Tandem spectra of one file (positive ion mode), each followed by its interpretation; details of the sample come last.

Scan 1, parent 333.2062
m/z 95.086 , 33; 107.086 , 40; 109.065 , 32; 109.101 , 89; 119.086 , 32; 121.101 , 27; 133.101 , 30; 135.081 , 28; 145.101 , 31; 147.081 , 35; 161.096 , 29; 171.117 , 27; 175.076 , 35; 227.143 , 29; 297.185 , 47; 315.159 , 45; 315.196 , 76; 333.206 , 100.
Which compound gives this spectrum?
The ion is C20H29O4+. tR 8.3 min.
Peak formulas, by exact mass: m/z 333.206 precursor; m/z 315.196 C20H27O3+ (H2O lost); m/z 297.185 C20H25O2+ (2 H2O lost); m/z 227.143 C16H19O+; m/z 175.076 C11H11O2+; m/z 171.117 C13H15+; m/z 161.096 C11H13O+; m/z 147.081 C10H11O+; m/z 135.081 C9H11O+; m/z 121.101 C9H13+; m/z 119.086 C9H11+; m/z 109.101 C8H13+; m/z 109.065 C7H9O+; m/z 107.086 C8H11+; m/z 95.086 C7H11+

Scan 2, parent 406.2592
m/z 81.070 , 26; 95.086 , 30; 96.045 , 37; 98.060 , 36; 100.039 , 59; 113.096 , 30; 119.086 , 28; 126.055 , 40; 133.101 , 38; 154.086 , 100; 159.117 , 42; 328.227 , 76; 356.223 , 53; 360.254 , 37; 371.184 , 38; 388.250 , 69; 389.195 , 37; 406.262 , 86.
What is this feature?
No annotation. tR 8.3 min.

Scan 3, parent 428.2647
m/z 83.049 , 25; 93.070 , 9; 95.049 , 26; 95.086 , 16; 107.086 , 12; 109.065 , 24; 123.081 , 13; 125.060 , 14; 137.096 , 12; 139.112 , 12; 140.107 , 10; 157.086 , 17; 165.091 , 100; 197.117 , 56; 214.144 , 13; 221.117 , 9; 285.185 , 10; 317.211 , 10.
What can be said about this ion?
The ion is C22H38NO7+. tR 8.3 min.
Peak formulas, by exact mass: m/z 317.211 C20H29O3+; m/z 285.185 C19H25O2+; m/z 221.117 C13H17O3+; m/z 214.144 C11H20NO3+; m/z 197.117 C11H17O3+; m/z 165.091 C10H13O2+; m/z 157.086 C8H13O3+; m/z 140.107 C8H14NO+; m/z 139.112 C9H15O+; m/z 137.096 C9H13O+; m/z 125.060 C7H9O2+; m/z 123.081 C8H11O+; m/z 109.065 C7H9O+; m/z 107.086 C8H11+; m/z 95.086 C7H11+; m/z 95.049 C6H7O+; m/z 93.070 C7H9+; m/z 83.049 C5H7O+

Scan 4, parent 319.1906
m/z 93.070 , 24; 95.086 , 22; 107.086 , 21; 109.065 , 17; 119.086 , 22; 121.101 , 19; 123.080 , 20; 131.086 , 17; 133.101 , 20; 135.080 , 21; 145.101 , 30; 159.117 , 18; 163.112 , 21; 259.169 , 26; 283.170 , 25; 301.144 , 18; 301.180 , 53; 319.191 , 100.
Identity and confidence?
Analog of parthenolide (C=C1C(=O)OC2C1CCC(C)=CCCC1(C)OC21); mass difference +70.0419, +C4H6O. 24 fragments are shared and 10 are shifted. So [M+H]+ of C19H26O4. The scaffold is a hypothesis. tR 8.3 min.
Peak formulas, by exact mass: m/z 319.191 precursor; m/z 301.180 C19H25O3+ (H2O lost); m/z 283.170 C19H23O2+ (2 H2O lost); m/z 259.169 C17H23O2+ (C2H4O2 lost); m/z 163.112 C11H15O+; m/z 159.117 C12H15+; m/z 131.086 C10H11+; m/z 123.080 C8H11O+; m/z 121.101 C9H13+; m/z 119.086 C9H11+; m/z 109.065 C7H9O+; m/z 107.086 C8H11+; m/z 95.086 C7H11+; m/z 93.070 C7H9+

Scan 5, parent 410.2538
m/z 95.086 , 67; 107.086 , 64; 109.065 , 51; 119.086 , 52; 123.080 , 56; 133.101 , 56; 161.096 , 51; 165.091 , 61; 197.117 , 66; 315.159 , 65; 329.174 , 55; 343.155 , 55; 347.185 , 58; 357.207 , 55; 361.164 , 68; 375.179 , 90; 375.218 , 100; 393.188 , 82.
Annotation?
The ion is C22H36NO6+. tR 8.3 min.
Peak formulas, by exact mass: m/z 375.218 C22H31O5+ (H2O + NH3 lost); m/z 357.207 C22H29O4+ (2 H2O + NH3 lost); m/z 347.185 C20H27O5+ (C2H9NO lost); m/z 329.174 C20H25O4+ (C2H11NO2 lost); m/z 315.159 C19H23O4+ (C3H13NO2 lost); m/z 197.117 C11H17O3+; m/z 165.091 C10H13O2+; m/z 161.096 C11H13O+; m/z 123.080 C8H11O+; m/z 119.086 C9H11+; m/z 109.065 C7H9O+; m/z 107.086 C8H11+; m/z 95.086 C7H11+

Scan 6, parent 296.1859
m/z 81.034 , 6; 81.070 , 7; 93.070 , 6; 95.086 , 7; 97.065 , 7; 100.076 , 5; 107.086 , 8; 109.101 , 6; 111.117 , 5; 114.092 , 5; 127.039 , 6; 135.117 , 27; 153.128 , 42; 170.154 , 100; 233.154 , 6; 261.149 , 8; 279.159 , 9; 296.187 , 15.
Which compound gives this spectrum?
The ion is C16H26NO4+. tR 8.4 min.
Peak formulas, by exact mass: m/z 296.187 precursor; m/z 279.159 C16H23O4+ (NH3 lost); m/z 261.149 C16H21O3+ (H2O + NH3 lost); m/z 233.154 C15H21O2+ (CH5NO2 lost); m/z 170.154 C10H20NO+; m/z 153.128 C10H17O+; m/z 135.117 C10H15+; m/z 127.039 C6H7O3+; m/z 111.117 C8H15+; m/z 109.101 C8H13+; m/z 107.086 C8H11+; m/z 97.065 C6H9O+; m/z 95.086 C7H11+; m/z 93.070 C7H9+; m/z 81.070 C6H9+; m/z 81.034 C5H5O+

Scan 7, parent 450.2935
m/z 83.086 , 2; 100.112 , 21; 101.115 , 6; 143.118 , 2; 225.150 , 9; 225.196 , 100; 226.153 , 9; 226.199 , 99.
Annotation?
No annotation. tR 8.4 min.

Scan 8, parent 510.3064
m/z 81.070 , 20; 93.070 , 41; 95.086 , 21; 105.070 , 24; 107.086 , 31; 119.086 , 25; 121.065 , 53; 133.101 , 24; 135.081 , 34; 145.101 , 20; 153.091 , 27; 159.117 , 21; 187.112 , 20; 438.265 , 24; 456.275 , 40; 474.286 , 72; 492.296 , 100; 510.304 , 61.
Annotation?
The ion is C27H44NO8+. tR 8.5 min.
Peak formulas, by exact mass: m/z 510.304 precursor; m/z 492.296 C27H42NO7+ (H2O lost); m/z 474.286 C27H40NO6+ (2 H2O lost); m/z 456.275 C27H38NO5+ (3 H2O lost); m/z 438.265 C27H36NO4+ (H8O4 lost); m/z 187.112 C13H15O+; m/z 159.117 C12H15+; m/z 153.091 C9H13O2+; m/z 135.081 C9H11O+; m/z 121.065 C8H9O+; m/z 119.086 C9H11+; m/z 107.086 C8H11+; m/z 105.070 C8H9+; m/z 95.086 C7H11+; m/z 93.070 C7H9+; m/z 81.070 C6H9+

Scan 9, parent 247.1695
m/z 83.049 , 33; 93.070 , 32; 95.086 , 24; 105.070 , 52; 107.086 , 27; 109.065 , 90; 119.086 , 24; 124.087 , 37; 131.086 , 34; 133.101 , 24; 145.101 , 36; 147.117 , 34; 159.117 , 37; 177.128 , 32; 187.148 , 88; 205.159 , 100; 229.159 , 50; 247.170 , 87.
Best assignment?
The ion is C16H23O2+. tR 8.5 min.
Peak formulas, by exact mass: m/z 247.170 precursor; m/z 229.159 C16H21O+ (H2O lost); m/z 205.159 C14H21O+ (C2H2O lost); m/z 187.148 C14H19+ (C2H4O2 lost); m/z 177.128 C12H17O+ (C4H6O lost); m/z 159.117 C12H15+ (C4H8O2 lost); m/z 147.117 C11H15+; m/z 131.086 C10H11+; m/z 119.086 C9H11+; m/z 109.065 C7H9O+; m/z 107.086 C8H11+; m/z 105.070 C8H9+; m/z 95.086 C7H11+; m/z 93.070 C7H9+; m/z 83.049 C5H7O+

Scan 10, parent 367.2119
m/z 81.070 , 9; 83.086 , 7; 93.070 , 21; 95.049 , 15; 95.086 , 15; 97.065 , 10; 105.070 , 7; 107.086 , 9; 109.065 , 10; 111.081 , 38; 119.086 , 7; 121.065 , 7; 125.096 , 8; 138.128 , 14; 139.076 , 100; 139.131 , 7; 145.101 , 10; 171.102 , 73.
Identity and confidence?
The ion is C20H31O6+. tR 8.6 min.
Peak formulas, by exact mass: m/z 171.102 C9H15O3+; m/z 139.076 C8H11O2+; m/z 125.096 C8H13O+; m/z 121.065 C8H9O+; m/z 119.086 C9H11+; m/z 111.081 C7H11O+; m/z 109.065 C7H9O+; m/z 107.086 C8H11+; m/z 105.070 C8H9+; m/z 97.065 C6H9O+; m/z 95.086 C7H11+; m/z 95.049 C6H7O+; m/z 93.070 C7H9+; m/z 83.086 C6H11+; m/z 81.070 C6H9+

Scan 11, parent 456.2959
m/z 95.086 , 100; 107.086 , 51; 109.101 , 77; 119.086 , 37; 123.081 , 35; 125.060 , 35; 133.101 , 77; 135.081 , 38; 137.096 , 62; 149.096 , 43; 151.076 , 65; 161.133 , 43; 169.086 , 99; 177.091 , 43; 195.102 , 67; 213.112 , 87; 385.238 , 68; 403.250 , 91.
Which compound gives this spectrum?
C24H42NO7+; most likely C24H38O7 as [M+NH4]+. No structure assigned. tR 8.6 min.
Peak formulas, by exact mass: m/z 385.238 C24H33O4+ (H9NO3 lost); m/z 213.112 C11H17O4+; m/z 195.102 C11H15O3+; m/z 177.091 C11H13O2+; m/z 169.086 C9H13O3+; m/z 161.133 C12H17+; m/z 151.076 C9H11O2+; m/z 149.096 C10H13O+; m/z 137.096 C9H13O+; m/z 135.081 C9H11O+; m/z 125.060 C7H9O2+; m/z 123.081 C8H11O+; m/z 119.086 C9H11+; m/z 109.101 C8H13+; m/z 107.086 C8H11+; m/z 95.086 C7H11+

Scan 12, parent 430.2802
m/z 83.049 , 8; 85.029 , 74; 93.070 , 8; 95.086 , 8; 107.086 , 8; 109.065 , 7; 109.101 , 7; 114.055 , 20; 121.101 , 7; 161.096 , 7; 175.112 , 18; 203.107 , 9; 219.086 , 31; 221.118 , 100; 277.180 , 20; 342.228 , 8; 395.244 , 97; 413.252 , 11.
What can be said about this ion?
The ion is C22H40NO7+. tR 8.6 min.
Peak formulas, by exact mass: m/z 395.244 C22H35O6+ (H2O + NH3 lost); m/z 342.228 C18H32NO5+ (C4H8O2 lost); m/z 221.118 C13H17O3+; m/z 219.086 C9H15O6+; m/z 203.107 C13H15O2+; m/z 175.112 C12H15O+; m/z 161.096 C11H13O+; m/z 121.101 C9H13+; m/z 109.101 C8H13+; m/z 109.065 C7H9O+; m/z 107.086 C8H11+; m/z 95.086 C7H11+; m/z 93.070 C7H9+; m/z 85.029 C4H5O2+; m/z 83.049 C5H7O+

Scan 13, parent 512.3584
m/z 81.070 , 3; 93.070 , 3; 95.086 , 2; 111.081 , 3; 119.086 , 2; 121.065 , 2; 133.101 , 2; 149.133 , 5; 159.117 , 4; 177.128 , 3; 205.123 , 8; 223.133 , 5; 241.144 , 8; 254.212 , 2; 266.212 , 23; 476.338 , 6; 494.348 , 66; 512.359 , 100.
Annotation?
C28H50NO7+; most likely C28H49NO7 as [M+H]+. No structure assigned. tR 8.7 min.
Peak formulas, by exact mass: m/z 512.359 precursor; m/z 494.348 C28H48NO6+ (H2O lost); m/z 476.338 C28H46NO5+ (2 H2O lost); m/z 266.212 C16H28NO2+; m/z 241.144 C13H21O4+; m/z 223.133 C13H19O3+; m/z 205.123 C13H17O2+; m/z 177.128 C12H17O+; m/z 159.117 C12H15+; m/z 149.133 C11H17+; m/z 111.081 C7H11O+; m/z 93.070 C7H9+

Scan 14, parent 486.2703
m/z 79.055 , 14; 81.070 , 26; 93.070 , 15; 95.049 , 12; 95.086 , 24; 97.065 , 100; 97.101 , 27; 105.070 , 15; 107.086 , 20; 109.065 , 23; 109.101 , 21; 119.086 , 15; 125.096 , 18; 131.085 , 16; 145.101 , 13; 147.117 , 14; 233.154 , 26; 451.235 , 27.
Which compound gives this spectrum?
C24H40NO9+; most likely C24H36O9 as [M+NH4]+. No structure assigned. tR 8.8 min.
Peak formulas, by exact mass: m/z 233.154 C15H21O2+; m/z 147.117 C11H15+; m/z 131.085 C10H11+; m/z 125.096 C8H13O+; m/z 119.086 C9H11+; m/z 109.101 C8H13+; m/z 109.065 C7H9O+; m/z 107.086 C8H11+; m/z 105.070 C8H9+; m/z 97.101 C7H13+; m/z 97.065 C6H9O+; m/z 95.086 C7H11+; m/z 95.049 C6H7O+; m/z 93.070 C7H9+; m/z 81.070 C6H9+; m/z 79.055 C6H7+

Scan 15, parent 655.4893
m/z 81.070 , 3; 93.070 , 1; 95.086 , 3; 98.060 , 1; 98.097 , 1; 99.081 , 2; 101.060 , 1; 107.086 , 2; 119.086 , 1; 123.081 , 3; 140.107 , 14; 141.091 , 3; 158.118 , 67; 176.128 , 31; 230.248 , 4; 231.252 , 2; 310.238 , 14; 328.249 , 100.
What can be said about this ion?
The ion is C36H67N2O8+. tR 8.8 min.
Peak formulas, by exact mass: m/z 328.249 C18H34NO4+; m/z 310.238 C18H32NO3+; m/z 230.248 C14H32NO+; m/z 176.128 C8H18NO3+; m/z 158.118 C8H16NO2+; m/z 140.107 C8H14NO+

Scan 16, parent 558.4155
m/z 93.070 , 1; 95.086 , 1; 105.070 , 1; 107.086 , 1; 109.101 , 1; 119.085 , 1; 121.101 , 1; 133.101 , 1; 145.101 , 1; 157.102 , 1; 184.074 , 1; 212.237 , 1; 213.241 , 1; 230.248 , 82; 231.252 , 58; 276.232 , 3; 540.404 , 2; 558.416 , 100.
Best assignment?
The ion is C34H56NO5+. tR 8.8 min.
Peak formulas, by exact mass: m/z 558.416 precursor; m/z 230.248 C14H32NO+

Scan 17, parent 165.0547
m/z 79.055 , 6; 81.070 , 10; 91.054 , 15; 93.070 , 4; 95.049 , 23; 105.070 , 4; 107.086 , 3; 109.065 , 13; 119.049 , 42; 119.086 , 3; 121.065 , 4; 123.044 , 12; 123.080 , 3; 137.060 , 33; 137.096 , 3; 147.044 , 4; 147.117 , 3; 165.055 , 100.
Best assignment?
The ion is C9H9O3+. tR 8.9 min.
Peak formulas, by exact mass: m/z 165.055 precursor; m/z 147.044 C9H7O2+ (H2O lost); m/z 137.060 C8H9O2+ (CO lost); m/z 123.044 C7H7O2+ (C2H2O lost); m/z 121.065 C8H9O+ (CO2 lost); m/z 119.049 C8H7O+ (CH2O2 lost); m/z 109.065 C7H9O+ (C2O2 lost); m/z 95.049 C6H7O+ (C3H2O2 lost); m/z 93.070 C7H9+ (C2O3 lost); m/z 91.054 C7H7+ (C2H2O3 lost); m/z 81.070 C6H9+ (C3O3 lost); m/z 79.055 C6H7+ (C3H2O3 lost)

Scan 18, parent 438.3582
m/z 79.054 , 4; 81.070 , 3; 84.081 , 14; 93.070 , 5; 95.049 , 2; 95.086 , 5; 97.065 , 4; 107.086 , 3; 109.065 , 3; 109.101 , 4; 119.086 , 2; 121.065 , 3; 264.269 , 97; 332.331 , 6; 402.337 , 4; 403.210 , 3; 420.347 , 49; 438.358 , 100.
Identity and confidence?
The ion is C26H48NO4+. tR 9.0 min.
Peak formulas, by exact mass: m/z 438.358 precursor; m/z 420.347 C26H46NO3+ (H2O lost); m/z 402.337 C26H44NO2+ (2 H2O lost); m/z 332.331 C23H42N+; m/z 264.269 C18H34N+; m/z 109.101 C8H13+; m/z 97.065 C6H9O+; m/z 95.086 C7H11+; m/z 93.070 C7H9+; m/z 84.081 C5H10N+

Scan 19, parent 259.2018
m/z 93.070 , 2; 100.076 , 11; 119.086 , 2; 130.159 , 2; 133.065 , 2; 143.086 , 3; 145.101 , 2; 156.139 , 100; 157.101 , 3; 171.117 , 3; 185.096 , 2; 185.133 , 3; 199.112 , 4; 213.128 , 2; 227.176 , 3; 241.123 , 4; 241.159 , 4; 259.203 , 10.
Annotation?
C13H27N2O3+; most likely C13H26N2O3 as [M+H]+. No structure assigned. Class: Carboxylic acids and derivatives. tR 9.0 min.
Chance of each structure for C13H26N2O3 [M+H]+: 4-(dibutylcarbamoylamino)butanoic acid, CCCCN(CCCC)C(=O)NCCCC(=O)O (10%); other (90%)
Peak formulas, by exact mass: m/z 259.203 precursor; m/z 156.139 C9H18NO+; m/z 100.076 C5H10NO+

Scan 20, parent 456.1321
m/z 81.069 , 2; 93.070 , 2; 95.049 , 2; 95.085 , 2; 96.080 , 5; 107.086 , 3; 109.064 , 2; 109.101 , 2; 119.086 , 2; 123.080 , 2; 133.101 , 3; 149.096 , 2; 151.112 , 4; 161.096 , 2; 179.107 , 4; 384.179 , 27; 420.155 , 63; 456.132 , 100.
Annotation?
C20H29Cl2NNaO5+; most likely C20H29Cl2NO5 as [M+Na]+. No structure assigned. tR 9.0 min.
Peak formulas, by exact mass: m/z 456.132 precursor; m/z 420.155 C20H28ClNNaO5+ (HCl lost); m/z 179.107 C11H15O2+; m/z 151.112 C10H15O+; m/z 107.086 C8H11+

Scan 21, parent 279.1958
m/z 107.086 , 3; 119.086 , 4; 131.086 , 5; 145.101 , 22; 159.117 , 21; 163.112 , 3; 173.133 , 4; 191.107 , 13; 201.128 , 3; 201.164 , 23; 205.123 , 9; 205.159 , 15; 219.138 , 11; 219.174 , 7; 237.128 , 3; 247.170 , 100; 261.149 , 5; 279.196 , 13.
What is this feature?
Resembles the [M+H]+ spectrum of Methyl jasmonate (CCC=CCC1C(=O)CCC1CC(=O)OC, m/z 225.1485); the precursor differs by +C4H6. (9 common, 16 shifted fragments) Ion C17H27O3+, neutral C17H26O3. Treat the relationship as a lead only. tR 9.1 min.
Peak formulas, by exact mass: m/z 279.196 precursor; m/z 247.170 C16H23O2+ (CH4O lost); m/z 219.174 C15H23O+ (C2H4O2 lost); m/z 219.138 C14H19O2+ (C3H8O lost); m/z 205.159 C14H21O+ (C3H6O2 lost); m/z 205.123 C13H17O2+ (C4H10O lost); m/z 201.164 C15H21+ (C2H6O3 lost); m/z 191.107 C12H15O2+ (C5H12O lost); m/z 173.133 C13H17+; m/z 163.112 C11H15O+; m/z 159.117 C12H15+; m/z 131.086 C10H11+; m/z 119.086 C9H11+; m/z 107.086 C8H11+

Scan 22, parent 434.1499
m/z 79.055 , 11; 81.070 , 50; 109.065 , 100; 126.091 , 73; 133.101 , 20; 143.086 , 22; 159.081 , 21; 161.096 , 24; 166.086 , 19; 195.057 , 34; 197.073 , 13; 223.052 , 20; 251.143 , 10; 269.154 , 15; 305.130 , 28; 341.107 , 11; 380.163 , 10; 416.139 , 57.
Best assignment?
C20H30Cl2NO5+; most likely C20H29Cl2NO5 as [M+H]+. No structure assigned. tR 9.1 min.
Peak formulas, by exact mass: m/z 416.139 C20H28Cl2NO4+ (H2O lost); m/z 380.163 C20H27ClNO4+ (H3ClO lost); m/z 341.107 C18H23Cl2O2+ (C2H7NO3 lost); m/z 305.130 C18H22ClO2+; m/z 269.154 C18H21O2+; m/z 251.143 C18H19O+; m/z 223.052 C12H12ClO2+; m/z 197.073 C11H14ClO+; m/z 195.057 C11H12ClO+; m/z 166.086 C9H12NO2+; m/z 161.096 C11H13O+; m/z 159.081 C11H11O+; m/z 143.086 C11H11+; m/z 126.091 C7H12NO+; m/z 109.065 C7H9O+; m/z 81.070 C6H9+; m/z 79.055 C6H7+

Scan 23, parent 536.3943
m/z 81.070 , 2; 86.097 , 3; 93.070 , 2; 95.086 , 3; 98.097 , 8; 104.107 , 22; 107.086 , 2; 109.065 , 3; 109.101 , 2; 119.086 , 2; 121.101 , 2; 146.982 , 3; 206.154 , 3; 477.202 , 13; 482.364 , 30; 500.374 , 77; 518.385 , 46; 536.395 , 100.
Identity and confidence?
C31H54NO6+; most likely C31H53NO6 as [M+H]+. No structure assigned. tR 9.2 min.
Peak formulas, by exact mass: m/z 536.395 precursor; m/z 518.385 C31H52NO5+ (H2O lost); m/z 500.374 C31H50NO4+ (2 H2O lost); m/z 482.364 C31H48NO3+ (3 H2O lost); m/z 206.154 C13H20NO+; m/z 104.107 C5H14NO+; m/z 98.097 C6H12N+; m/z 86.097 C5H12N+

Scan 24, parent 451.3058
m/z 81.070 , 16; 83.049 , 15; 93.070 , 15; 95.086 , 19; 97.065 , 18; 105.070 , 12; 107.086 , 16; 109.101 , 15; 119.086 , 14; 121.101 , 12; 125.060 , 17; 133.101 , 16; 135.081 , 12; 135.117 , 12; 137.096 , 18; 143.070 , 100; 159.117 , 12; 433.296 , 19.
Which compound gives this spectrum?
The ion is C26H43O6+. tR 9.2 min.
Peak formulas, by exact mass: m/z 433.296 C26H41O5+ (H2O lost); m/z 159.117 C12H15+; m/z 143.070 C7H11O3+; m/z 137.096 C9H13O+; m/z 135.117 C10H15+; m/z 135.081 C9H11O+; m/z 125.060 C7H9O2+; m/z 121.101 C9H13+; m/z 119.086 C9H11+; m/z 109.101 C8H13+; m/z 107.086 C8H11+; m/z 105.070 C8H9+; m/z 97.065 C6H9O+; m/z 95.086 C7H11+; m/z 93.070 C7H9+; m/z 83.049 C5H7O+; m/z 81.070 C6H9+

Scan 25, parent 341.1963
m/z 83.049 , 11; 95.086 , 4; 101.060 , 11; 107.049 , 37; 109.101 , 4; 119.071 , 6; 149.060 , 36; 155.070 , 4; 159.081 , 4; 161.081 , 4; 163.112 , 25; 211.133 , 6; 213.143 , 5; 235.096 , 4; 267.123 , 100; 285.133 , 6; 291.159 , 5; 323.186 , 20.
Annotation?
The ion is C18H29O6+. tR 9.2 min.
Peak formulas, by exact mass: m/z 323.186 C18H27O5+ (H2O lost); m/z 291.159 C17H23O4+ (CH6O2 lost); m/z 285.133 C14H21O6+ (C4H8 lost); m/z 267.123 C14H19O5+ (C4H10O lost); m/z 211.133 C12H19O3+; m/z 163.112 C11H15O+; m/z 159.081 C11H11O+; m/z 155.070 C8H11O3+; m/z 149.060 C9H9O2+; m/z 119.071 C5H11O3+; m/z 107.049 C7H7O+; m/z 101.060 C5H9O2+; m/z 83.049 C5H7O+

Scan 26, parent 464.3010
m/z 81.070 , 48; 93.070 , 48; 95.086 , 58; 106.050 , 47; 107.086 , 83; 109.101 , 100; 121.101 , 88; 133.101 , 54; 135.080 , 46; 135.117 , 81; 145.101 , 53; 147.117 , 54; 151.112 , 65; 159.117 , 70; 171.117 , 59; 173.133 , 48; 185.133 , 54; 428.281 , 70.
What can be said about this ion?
The ion is C26H42NO6+. tR 9.3 min.
Peak formulas, by exact mass: m/z 428.281 C26H38NO4+ (2 H2O lost); m/z 185.133 C14H17+; m/z 173.133 C13H17+; m/z 171.117 C13H15+; m/z 159.117 C12H15+; m/z 151.112 C10H15O+; m/z 147.117 C11H15+; m/z 135.117 C10H15+; m/z 135.080 C9H11O+; m/z 121.101 C9H13+; m/z 109.101 C8H13+; m/z 107.086 C8H11+; m/z 106.050 C3H8NO3+; m/z 95.086 C7H11+; m/z 93.070 C7H9+; m/z 81.070 C6H9+

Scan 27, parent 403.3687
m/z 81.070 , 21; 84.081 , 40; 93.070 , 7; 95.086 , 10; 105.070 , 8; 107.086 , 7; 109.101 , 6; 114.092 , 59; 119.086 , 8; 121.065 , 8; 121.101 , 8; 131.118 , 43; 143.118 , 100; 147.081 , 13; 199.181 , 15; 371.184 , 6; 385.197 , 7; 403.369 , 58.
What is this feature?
C26H47N2O+; most likely C26H46N2O as [M+H]+. No structure assigned. Class: Prenol lipids. tR 9.3 min.
Chance of each structure for C26H46N2O [M+H]+: CC(=O)NCCCCNCC=C(C)CCC=C(C)CCC=C(C)CCC=C(C)C (in silico) (10%); C=C1CCC2C(C)(C)CCCC2(C)C1CCC(C)=CCNCCCCNC(C)=O (in silico) (3%); other (87%)
Peak formulas, by exact mass: m/z 403.369 precursor; m/z 199.181 C11H23N2O+; m/z 147.081 C10H11O+; m/z 143.118 C7H15N2O+; m/z 131.118 C6H15N2O+; m/z 121.101 C9H13+; m/z 121.065 C8H9O+; m/z 119.086 C9H11+; m/z 114.092 C6H12NO+; m/z 109.101 C8H13+; m/z 107.086 C8H11+; m/z 105.070 C8H9+; m/z 95.086 C7H11+; m/z 93.070 C7H9+; m/z 84.081 C5H10N+; m/z 81.070 C6H9+

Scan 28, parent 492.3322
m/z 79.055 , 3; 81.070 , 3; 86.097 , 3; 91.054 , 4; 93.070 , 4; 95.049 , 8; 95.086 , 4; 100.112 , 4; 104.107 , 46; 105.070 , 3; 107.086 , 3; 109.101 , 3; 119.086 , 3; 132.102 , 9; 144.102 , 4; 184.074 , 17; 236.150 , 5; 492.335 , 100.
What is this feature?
Fragments are those of a lyso-DGTS or lyso-DGTA betaine lipid. Mass fits LDGTS 18:5, C28H45NO6, as [M+H]+. The chain is known only by its carbons and double bonds. tR 9.3 min.
Peak formulas, by exact mass: m/z 492.335 precursor; m/z 236.150 C10H22NO5+; m/z 144.102 C7H14NO2+; m/z 132.102 C6H14NO2+; m/z 119.086 C9H11+; m/z 109.101 C8H13+; m/z 107.086 C8H11+; m/z 105.070 C8H9+; m/z 100.112 C6H14N+; m/z 95.086 C7H11+; m/z 95.049 C6H7O+; m/z 93.070 C7H9+; m/z 91.054 C7H7+; m/z 81.070 C6H9+; m/z 79.055 C6H7+

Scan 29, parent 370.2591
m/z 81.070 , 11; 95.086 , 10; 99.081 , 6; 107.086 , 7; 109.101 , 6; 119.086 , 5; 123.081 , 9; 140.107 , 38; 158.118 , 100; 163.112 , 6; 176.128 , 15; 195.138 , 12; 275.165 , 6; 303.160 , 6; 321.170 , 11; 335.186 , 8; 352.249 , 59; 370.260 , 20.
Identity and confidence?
C20H36NO5+; most likely C20H35NO5 as [M+H]+. No structure assigned. tR 9.3 min.
Peak formulas, by exact mass: m/z 370.260 precursor; m/z 352.249 C20H34NO4+ (H2O lost); m/z 275.165 C17H23O3+ (C3H13NO2 lost); m/z 195.138 C12H19O2+; m/z 176.128 C8H18NO3+; m/z 163.112 C11H15O+; m/z 158.118 C8H16NO2+; m/z 140.107 C8H14NO+; m/z 123.081 C8H11O+; m/z 119.086 C9H11+; m/z 109.101 C8H13+; m/z 107.086 C8H11+; m/z 99.081 C6H11O+; m/z 95.086 C7H11+; m/z 81.070 C6H9+

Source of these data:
Source given for the study: Ocean Environmental Samples
Instrument: Q Exactive
Method: Q Exactive LC-MS
Title: 220420 PlumesBlooms EnvMetabOrbi
Keywords: Ocean
Repository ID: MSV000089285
